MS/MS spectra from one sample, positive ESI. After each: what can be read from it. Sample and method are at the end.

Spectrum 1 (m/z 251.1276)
> 50 %: [195.0651 [C10H11O4+]	177.0545 [C10H9O3+]]
15–50 %: [251.1275 [precursor]	153.0545 [C8H9O3+]]
≤ 15 %: [196.0685	178.0578	233.1170 [C14H17O3+]	149.0596 [C9H9O2+]]
Annotation: The ion is C14H19O4+. (p = 1.00). RT 270 s.

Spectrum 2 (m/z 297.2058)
> 50 %: [279.1956 [C17H27O3+]]
15–50 %: [95.0860 [C7H11+]	81.0705 [C6H9+]	109.1028	99.0820	225.0757	280.1992	107.0859 [C8H11+]	125.0979	93.0704 [C7H9+]	261.1890	111.0808 [C7H11O+]	133.0649 [C9H9O+]	121.1029	151.1117 [C10H15O+]	97.1017 [C7H13+]	279.2354	109.0652 [C7H9O+]]
Annotation: Likely formula C17H28O4 ([M+H]+, ion C17H29O4+). (p = 0.77). RT 267 s.

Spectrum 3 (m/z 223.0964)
> 50 %: [223.0964 [precursor]]
15–50 %: [153.0182 [C7H5O4+]	167.0339 [C8H7O4+]]
≤ 15 %: [95.0860 [C7H11+]	121.1014	107.0858 [C8H11+]	81.0705 [C6H9+]	205.1222	93.0704 [C7H9+]	207.1412	109.0651 [C7H9O+]	139.0389 [C7H7O3+]	205.0858 [C12H13O3+]	123.0807	109.1028	95.0497 [C6H7O+]	99.0455	149.0981]
Annotation: Likely formula C12H14O4 ([M+H]+, ion C12H15O4+). (p = 0.72). RT 261 s.

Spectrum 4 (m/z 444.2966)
> 50 %: [99.0445 [C5H7O2+]	125.0978	93.0704 [C7H9+]	107.0871	209.0446 [C10H9O5+]	81.0713	95.0870	109.1015 [C8H13+]]
15–50 %: [109.0664	133.1030	119.0872	163.1118 [C11H15O+]	85.0653 [C5H9O+]	83.0497 [C5H7O+]	121.1014	151.1118 [C10H15O+]	95.0496 [C6H7O+]	210.0476]
Annotation: The ion is C23H42NO7+. (p = 1.00). RT 261 s.

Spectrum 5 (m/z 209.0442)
> 50 %: [209.0443 [precursor]]
15–50 %: [163.0389 [C9H7O3+]	181.0493 [C9H9O4+]	199.0236]
≤ 15 %: [181.0132 [C8H5O5+]	153.0546 [C8H9O3+]	83.0133 [C4H3O2+]	135.0441 [C8H7O2+]	149.0597	167.0339 [C8H7O4+]	164.0423	191.0336 [C10H7O4+]	153.0182 [C7H5O4+]	139.0390 [C7H7O3+]	182.0529	200.0270	121.0650 [C8H9O+]	99.0445]
Annotation: The ion is C10H9O5+. (p = 1.00). RT 262 s.

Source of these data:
Listed for the study as a whole: Homo sapiens, environmental samples
Mass spectrometer: Orbitrap (Q-Exactive)
Preparation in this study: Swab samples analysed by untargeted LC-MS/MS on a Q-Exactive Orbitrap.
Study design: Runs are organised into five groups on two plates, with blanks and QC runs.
Sample: material: swab
